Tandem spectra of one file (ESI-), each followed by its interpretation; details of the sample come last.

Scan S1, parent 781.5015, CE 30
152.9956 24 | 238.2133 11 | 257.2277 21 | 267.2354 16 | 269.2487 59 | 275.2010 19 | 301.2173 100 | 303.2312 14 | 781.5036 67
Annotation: Level 3: PG 17:0_20:5 | C43H75O10P | [M-H]-. Eluted at 8.3 min.
Assigned peaks: 152.9956 C3H6O5P- | 257.2277 C19H29- | 269.2487 C17H33O2- | 275.2010 C18H27O2- | 301.2173 C20H29O2- | 781.5036 C43H74O10P- (precursor)

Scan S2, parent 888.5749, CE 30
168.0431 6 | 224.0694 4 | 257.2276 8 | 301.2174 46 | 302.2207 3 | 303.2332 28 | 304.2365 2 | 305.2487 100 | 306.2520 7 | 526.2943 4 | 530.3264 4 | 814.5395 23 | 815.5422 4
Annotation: PC 40:8, C48H80NO8P, [M+CH3COO]-; phosphatidylcholine by its class-specific fragments. Eluted at 8.5 min.
Assigned peaks: 168.0431 C4H11NO4P- | 257.2276 C19H29- | 301.2174 C20H29O2- | 303.2332 C20H31O2- | 305.2487 C20H33O2- | 814.5395 C47H77NO8P- (C3H6O2 lost)

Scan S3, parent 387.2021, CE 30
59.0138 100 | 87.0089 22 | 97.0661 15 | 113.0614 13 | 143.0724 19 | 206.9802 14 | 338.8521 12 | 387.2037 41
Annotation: The ion is C19H31O8-. Eluted at 8.5 min.
Assigned peaks: 59.0138 C2H3O2- | 87.0089 C3H3O3- | 97.0661 C6H9O- | 113.0614 C6H9O2- | 387.2037 C19H31O8- (precursor)

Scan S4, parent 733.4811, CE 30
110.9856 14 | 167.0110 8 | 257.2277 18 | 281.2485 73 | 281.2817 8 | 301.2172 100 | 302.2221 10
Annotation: C42H70O8P-; most likely C42H71O8P as [M-H]-. No structure assigned. Likely class: Glycerophospholipids. Eluted at 8.5 min.
Candidates for C42H71O8P [M-H]-, with the chance of each: CCC=CCC=CCC=CCC=CCC=CCCCC(=O)OC(COC(=O)CCCCCCCC=CCCCCCCCC)COP(=O)(O)OC: 0.47 | CCC=CCC=CCC=CCC=CCC=CCCCC(=O)OCC(COP(=O)(O)OC)OC(=O)CCCCCCCC=CCCCCCCCC (in silico): 0.04 | not listed: 0.49
Assigned peaks: 110.9856 CH4O4P- | 167.0110 C4H8O5P- | 257.2277 C19H29- | 281.2485 C18H33O2- | 301.2172 C20H29O2-

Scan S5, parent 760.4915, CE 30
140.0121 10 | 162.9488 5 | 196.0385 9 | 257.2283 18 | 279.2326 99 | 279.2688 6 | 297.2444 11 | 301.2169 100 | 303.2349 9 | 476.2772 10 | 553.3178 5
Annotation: Fragments are those of a phosphatidylethanolamine. Mass fits PE 18:2_20:5, C43H72NO8P, as [M-H]-. Eluted at 8.5 min.
Assigned peaks: 140.0121 C2H7NO4P- | 196.0385 C5H11NO5P- | 257.2283 C19H29- | 279.2326 C18H31O2- | 279.2688 C19H35O- | 297.2444 C18H33O3- | 301.2169 C20H29O2- | 476.2772 C23H43NO7P-

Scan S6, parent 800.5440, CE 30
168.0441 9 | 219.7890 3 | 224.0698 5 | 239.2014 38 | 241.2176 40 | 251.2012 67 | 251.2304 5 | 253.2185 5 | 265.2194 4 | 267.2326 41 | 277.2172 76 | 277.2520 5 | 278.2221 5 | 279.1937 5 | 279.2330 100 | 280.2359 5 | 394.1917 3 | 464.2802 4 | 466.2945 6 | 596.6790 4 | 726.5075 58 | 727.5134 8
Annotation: Fragments are those of a phosphatidylcholine. Mass fits PC 33:3, C41H76NO8P, as [M+CH3COO]-. Eluted at 8.5 min.
Assigned peaks: 168.0441 C4H11NO4P- | 224.0698 C7H15NO5P- | 239.2014 C15H27O2- | 241.2176 C15H29O2- | 251.2012 C16H27O2- | 267.2326 C17H31O2- | 277.2172 C18H29O2- | 279.2330 C18H31O2- | 466.2945 C22H45NO7P- | 726.5075 C40H73NO8P- (C3H6O2 lost)

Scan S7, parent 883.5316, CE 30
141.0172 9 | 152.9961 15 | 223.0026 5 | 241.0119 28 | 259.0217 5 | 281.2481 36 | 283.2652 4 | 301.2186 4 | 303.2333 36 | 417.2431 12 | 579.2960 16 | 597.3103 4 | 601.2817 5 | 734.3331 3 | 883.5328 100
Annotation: PI 18:1_20:4, C47H81O13P, [M-H]-; phosphatidylinositol by its class-specific fragments. Eluted at 8.6 min.
Assigned peaks: 152.9961 C3H6O5P- | 241.0119 C6H10O8P- | 259.0217 C6H12O9P- | 281.2481 C18H33O2- | 283.2652 C18H35O2- | 303.2333 C20H31O2- | 417.2431 C28H33O3- | 883.5328 C47H80O13P- (precursor)

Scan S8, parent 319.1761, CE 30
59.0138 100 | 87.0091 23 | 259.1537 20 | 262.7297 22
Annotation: The ion is C15H27O7-. Eluted at 8.6 min.
Assigned peaks: 59.0138 C2H3O2- | 87.0091 C3H3O3-

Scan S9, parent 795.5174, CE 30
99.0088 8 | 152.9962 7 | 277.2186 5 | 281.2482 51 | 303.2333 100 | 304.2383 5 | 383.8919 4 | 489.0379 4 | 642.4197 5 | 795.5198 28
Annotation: Lipid: PG 18:1_20:4 (C44H77O10P, [M-H]-). Eluted at 8.6 min.
Assigned peaks: 99.0088 C4H3O3- | 152.9962 C3H6O5P- | 281.2482 C18H33O2- | 303.2333 C20H31O2- | 795.5198 C44H76O10P- (precursor)

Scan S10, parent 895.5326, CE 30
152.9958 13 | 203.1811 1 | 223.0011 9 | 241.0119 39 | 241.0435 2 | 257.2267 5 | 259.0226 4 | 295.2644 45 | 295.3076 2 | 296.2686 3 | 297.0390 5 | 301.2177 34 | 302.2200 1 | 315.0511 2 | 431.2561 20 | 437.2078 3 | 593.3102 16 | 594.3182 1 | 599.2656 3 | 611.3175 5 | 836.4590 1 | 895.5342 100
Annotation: [M-H]- of PI 19:1_20:5, C48H81O13P (rule-based lipid annotation). Eluted at 8.6 min.
Assigned peaks: 152.9958 C3H6O5P- | 223.0011 C6H8O7P- | 241.0119 C6H10O8P- | 257.2267 C19H29- | 259.0226 C6H12O9P- | 295.2644 C19H35O2- | 297.0390 C9H14O9P- | 301.2177 C20H29O2- | 315.0511 C16H11O7- | 431.2561 C22H40O6P- | 593.3102 C28H50O11P- | 895.5342 C48H80O13P- (precursor)

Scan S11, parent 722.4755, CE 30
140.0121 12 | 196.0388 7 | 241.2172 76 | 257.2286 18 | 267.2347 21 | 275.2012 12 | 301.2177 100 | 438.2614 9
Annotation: Head-group and chain ions give phosphatidylethanolamine: PE 15:0_20:5, C40H70NO8P, [M-H]-. Eluted at 8.6 min.
Assigned peaks: 140.0121 C2H7NO4P- | 196.0388 C5H11NO5P- | 241.2172 C15H29O2- | 275.2012 C18H27O2- | 301.2177 C20H29O2- | 438.2614 C20H41NO7P-

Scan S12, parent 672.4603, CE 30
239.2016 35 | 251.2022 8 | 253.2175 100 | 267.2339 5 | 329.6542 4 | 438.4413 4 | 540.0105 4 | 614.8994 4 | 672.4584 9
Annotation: C36H67NO8P-; most likely C36H68NO8P as [M-H]-. No structure assigned. Likely class: Glycerophospholipids. Eluted at 8.6 min.
Assigned peaks: 239.2016 C15H27O2- | 251.2022 C16H27O2- | 253.2175 C16H29O2- | 267.2339 C17H31O2- | 672.4584 C36H67NO8P- (precursor)

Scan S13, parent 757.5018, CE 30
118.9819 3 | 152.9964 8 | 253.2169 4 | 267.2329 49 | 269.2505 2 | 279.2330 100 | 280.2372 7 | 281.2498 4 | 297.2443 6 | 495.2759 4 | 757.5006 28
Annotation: Fragments are those of a phosphatidylglycerol (or its isomer BMP). Mass fits PG 17:1_18:2, C41H75O10P, as [M-H]-. Eluted at 8.7 min.
Assigned peaks: 152.9964 C3H6O5P- | 267.2329 C17H31O2- | 279.2330 C18H31O2- | 297.2443 C18H33O3- | 757.5006 C41H74O10P- (precursor)

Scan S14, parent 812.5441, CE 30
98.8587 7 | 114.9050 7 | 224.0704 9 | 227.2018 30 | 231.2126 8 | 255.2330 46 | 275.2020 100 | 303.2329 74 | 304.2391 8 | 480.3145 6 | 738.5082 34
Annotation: phosphatidylcholine; PC 34:4; C42H76NO8P; [M+CH3COO]-. Eluted at 8.7 min.
Assigned peaks: 224.0704 C7H15NO5P- | 227.2018 C14H27O2- | 231.2126 C17H27- | 255.2330 C16H31O2- | 275.2020 C18H27O2- | 303.2329 C20H31O2- | 738.5082 C41H73NO8P- (C3H6O2 lost)

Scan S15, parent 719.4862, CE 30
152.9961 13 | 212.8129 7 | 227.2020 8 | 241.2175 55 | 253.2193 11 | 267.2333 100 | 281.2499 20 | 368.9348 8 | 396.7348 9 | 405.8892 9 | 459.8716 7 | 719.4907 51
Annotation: Level 3: PG 15:0_17:1 | C38H73O10P | [M-H]-. Eluted at 8.7 min.
Assigned peaks: 152.9961 C3H6O5P- | 227.2020 C14H27O2- | 241.2175 C15H29O2- | 267.2333 C17H31O2- | 719.4907 C38H72O10P- (precursor)

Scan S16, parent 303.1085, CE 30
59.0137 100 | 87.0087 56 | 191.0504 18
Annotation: The ion is C13H19O8-. Eluted at 8.7 min.
Assigned peaks: 59.0137 C2H3O2- | 87.0087 C3H3O3-

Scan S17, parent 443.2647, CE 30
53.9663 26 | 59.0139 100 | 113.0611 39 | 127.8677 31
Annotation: The ion is C23H39O8-. Eluted at 8.8 min.
Assigned peaks: 59.0139 C2H3O2- | 113.0611 C6H9O2-

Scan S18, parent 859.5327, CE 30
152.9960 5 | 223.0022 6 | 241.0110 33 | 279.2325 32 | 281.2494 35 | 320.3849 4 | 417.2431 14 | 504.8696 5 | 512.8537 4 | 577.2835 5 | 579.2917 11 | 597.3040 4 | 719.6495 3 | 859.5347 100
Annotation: phosphatidylinositol; PI 18:1_18:2; C45H81O13P; [M-H]-. Eluted at 8.8 min.
Assigned peaks: 152.9960 C3H6O5P- | 223.0022 C6H8O7P- | 241.0110 C6H10O8P- | 279.2325 C18H31O2- | 281.2494 C18H33O2- | 417.2431 C28H33O3- | 597.3040 C27H50O12P- | 859.5347 C45H80O13P- (precursor)

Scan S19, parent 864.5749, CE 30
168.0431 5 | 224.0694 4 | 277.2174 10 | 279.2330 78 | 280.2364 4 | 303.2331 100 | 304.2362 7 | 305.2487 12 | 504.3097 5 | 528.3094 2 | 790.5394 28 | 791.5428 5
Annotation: [M+CH3COO]- of PC 18:2_20:4, C46H80NO8P (rule-based lipid annotation). Eluted at 8.8 min.
Assigned peaks: 168.0431 C4H11NO4P- | 277.2174 C18H29O2- | 279.2330 C18H31O2- | 303.2331 C20H31O2- | 305.2487 C20H33O2- | 504.3097 C25H47NO7P- | 790.5394 C45H77NO8P- (C3H6O2 lost)

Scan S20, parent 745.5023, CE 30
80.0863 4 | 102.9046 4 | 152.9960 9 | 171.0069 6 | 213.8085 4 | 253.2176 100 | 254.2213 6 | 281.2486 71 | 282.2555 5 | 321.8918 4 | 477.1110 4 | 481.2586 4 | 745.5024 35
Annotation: phosphatidylglycerol (or its isomer BMP); PG 16:1_18:1; C40H75O10P; [M-H]-. Eluted at 8.8 min.
Assigned peaks: 152.9960 C3H6O5P- | 171.0069 C3H8O6P- | 253.2176 C16H29O2- | 281.2486 C18H33O2- | 745.5024 C40H74O10P- (precursor)

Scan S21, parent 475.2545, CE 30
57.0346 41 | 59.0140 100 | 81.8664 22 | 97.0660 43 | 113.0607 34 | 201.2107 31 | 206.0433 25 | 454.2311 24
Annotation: The ion is C23H39O10-. Eluted at 8.8 min.
Assigned peaks: 57.0346 C3H5O- | 59.0140 C2H3O2- | 97.0660 C6H9O- | 113.0607 C6H9O2-

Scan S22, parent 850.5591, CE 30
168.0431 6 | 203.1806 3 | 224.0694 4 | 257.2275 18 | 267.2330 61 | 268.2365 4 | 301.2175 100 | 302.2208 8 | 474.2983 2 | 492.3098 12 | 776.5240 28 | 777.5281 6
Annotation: Fragments are those of a phosphatidylcholine. Mass fits PC 17:1_20:5, C45H78NO8P, as [M+CH3COO]-. Eluted at 8.9 min.
Assigned peaks: 168.0431 C4H11NO4P- | 224.0694 C7H15NO5P- | 257.2275 C19H29- | 267.2330 C17H31O2- | 301.2175 C20H29O2- | 492.3098 C24H47NO7P- | 776.5240 C44H75NO8P- (C3H6O2 lost)

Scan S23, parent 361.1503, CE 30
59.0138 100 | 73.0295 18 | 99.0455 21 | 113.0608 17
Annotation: The ion is C16H25O9-. Eluted at 8.9 min.
Assigned peaks: 59.0138 C2H3O2- | 73.0295 C3H5O2- | 99.0455 C5H7O2- | 113.0608 C6H9O2-

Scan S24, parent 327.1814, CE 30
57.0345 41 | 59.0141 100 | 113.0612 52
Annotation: The ion is C17H27O6-. Eluted at 8.9 min.
Assigned peaks: 57.0345 C3H5O- | 59.0141 C2H3O2- | 113.0612 C6H9O2-

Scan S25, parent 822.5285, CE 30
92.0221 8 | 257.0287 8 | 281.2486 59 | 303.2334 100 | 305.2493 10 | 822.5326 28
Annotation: The ion is C45H77NO10P-. Likely class: Glycerophospholipids. Eluted at 8.9 min.
Assigned peaks: 281.2486 C18H33O2- | 303.2334 C20H31O2- | 305.2493 C20H33O2- | 822.5326 C45H77NO10P- (precursor)

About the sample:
Organism: Caenorhabditis elegans
MS platform: Thermo Orbitrap ID-X Tribrid
Preparation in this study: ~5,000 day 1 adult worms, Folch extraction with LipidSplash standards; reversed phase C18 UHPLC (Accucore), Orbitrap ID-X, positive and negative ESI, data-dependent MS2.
This injection: medium: NGM plates with OP50, 51 mM NaCl; genotype: osm-8(dr170) mutant; time: day 1 adult; method: negative mode lipidomics, C18; material: whole worms (day 1 adults)
Title: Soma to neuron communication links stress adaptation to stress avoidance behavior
